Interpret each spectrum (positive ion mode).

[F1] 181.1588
Top [>50%]:
97.0652 [C6H9O+ (C6H12 lost)]; 116.9721; 181.1587 [precursor]
High [15-50%]:
111.0805 [C7H11O+ (C5H10 lost)]; 121.1013 [C9H13+ (C3H8O lost)]; 139.9877
Mid [4-15%]:
57.0705 [C4H9+]; 69.0705 [C5H9+]; 79.0545 [C6H7+]; 81.0704 [C6H9+]; 93.0701 [C7H9+ (C5H12O lost)]; 95.0860 [C7H11+ (C5H10O lost)]; 97.1016 [C7H13+ (C5H8O lost)]; 107.0859 [C8H11+ (C4H10O lost)]; 111.9688; 125.0960 [C8H13O+ (C4H8 lost)]; 139.0761; 139.1109
Result: Composition C12H21O+; not identified further. RT = 9.1 min

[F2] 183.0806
Top [>50%]:
105.0339 [C7H5O+ benzoyl]
High [15-50%]:
113.9639
Mid [4-15%]:
72.9377; 74.0969; 97.9689; 118.9677; 131.9742; 141.9589; 159.9692; 183.0806 [precursor]
Low [<4%]:
56.9429; 90.9484; 95.0495; 155.9743; 177.9548
Result: [M+H]+ of C13H10O: Benzophenone, O=C(c1ccccc1)c1ccccc1. RT = 9.1 min.
Possible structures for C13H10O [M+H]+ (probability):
Benzophenone, O=C(c1ccccc1)c1ccccc1, p=94%
not listed, p=6%

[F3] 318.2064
Top [>50%]:
140.0707 [C7H10NO2+]; 168.0656 [C8H10NO3+]
Mid [4-15%]:
93.0705 [C7H9+]; 122.0602 [C7H8NO+]; 142.0864 [C7H12NO2+]; 318.2065 [precursor]
Low [<4%]:
55.0185; 79.0548
Result: Composition C19H28NO3+; not identified further. RT = 9.2 min

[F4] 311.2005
Top [>50%]:
145.1012 [C11H13+]; 159.1169 [C12H15+]; 209.1324 [C16H17+]; 223.1484 [C17H19+ (C4H8O2 lost)]; 265.1951 [C20H25+ (CH2O2 lost)]; 311.2002 [precursor]
High [15-50%]:
93.0706 [C7H9+]; 95.0861 [C7H11+]; 171.1167 [C13H15+]; 183.1169 [C14H15+]; 195.1170 [C15H15+]; 250.1710
Mid [4-15%]:
83.0859 [C6H11+]; 107.0861 [C8H11+]; 133.1009 [C10H13+]; 143.0859 [C11H11+]; 157.1014 [C12H13+]; 197.1320
Result: Composition C21H27O2+; not identified further. RT = 9.2 min

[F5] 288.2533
Top [>50%]:
88.0762 [C4H10NO+]; 106.0866 [C4H12NO2+]
High [15-50%]:
216.9518; 227.2007 [C14H27O2+ (C2H7NO lost)]
Mid [4-15%]:
57.0705 [C4H9+]; 70.0658 [C4H8N+]; 270.2421; 288.2532 [precursor]
Low [<4%]:
71.0859 [C5H11+]; 81.8696; 90.9767; 202.8814; 240.9008; 260.2065
Result: Putatively Lauryl diethanolamide (C16H33NO3, [M+H]+): CCCCCCCCCCCC(=O)N(CCO)CCO Chain, branch and double-bond positions are not determined. RT = 9.2 min

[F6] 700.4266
Top [>50%]:
89.0602 [C4H9O2+]; 105.0703 [C8H9+]; 121.0650 [C8H9O+]
High [15-50%]:
131.0856 [C10H11+]; 133.0860 [C6H13O3+]; 147.0806 [C10H11O+]
Mid [4-15%]:
87.0443 [C4H7O2+]; 91.0550 [C7H7+]; 93.0703 [C7H9+]; 119.0495 [C8H7O+]; 149.0961 [C10H13O+]; 177.1121 [C8H17O4+]; 225.1257; 269.1530; 303.3316
Low [<4%]:
119.0854; 249.1903
Result: C36H62NO12+; most likely C36H58O12 as [M+NH4]+. No structure assigned. RT = 9.2 min

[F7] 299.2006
Top [>50%]:
159.1168 [C12H15+]; 171.1168 [C13H15+]; 263.1789; 299.2003 [precursor]
High [15-50%]:
81.0706 [C6H9+]; 91.0548 [C7H7+]; 117.0702 [C9H9+]; 129.0702 [C10H9+]; 131.0858 [C10H11+]; 133.1007 [C10H13+]; 143.0857 [C11H11+]; 145.1012 [C11H13+]; 157.1015 [C12H13+]; 185.1322 [C14H17+]; 197.1327 [C15H17+]; 199.1483 [C15H19+]; 221.1325 [C17H17+ (C3H10O2 lost)]; 281.1891
Result: Composition C20H27O2+; not identified further. RT = 9.3 min

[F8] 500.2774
Top [>50%]:
62.0607 [C2H8NO+]
High [15-50%]:
67.0548 [C5H7+]; 79.0548 [C6H7+]; 81.0704 [C6H9+]; 91.0547 [C7H7+]; 93.0703 [C7H9+]; 95.0860 [C7H11+]; 98.9846 [H4O4P+]; 105.0702 [C8H9+]; 107.0861 [C8H11+]; 117.0702 [C9H9+]; 119.0860 [C9H11+]; 129.0552 [C6H9O3+]; 131.0858 [C10H11+]; 133.1011 [C10H13+]; 145.1012 [C11H13+]; 328.2623; 359.2576
Result: Lipid: LPE 20:5 (C25H42NO7P, [M+H]+). RT = 9.3 min

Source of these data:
Species: Palmaria palmata
Instrument: Q Exactive HF
Preparation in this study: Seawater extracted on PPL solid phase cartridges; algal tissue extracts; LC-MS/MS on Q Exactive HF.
Material: algal tissue extract
Setting: kelp forest site 2
Dataset: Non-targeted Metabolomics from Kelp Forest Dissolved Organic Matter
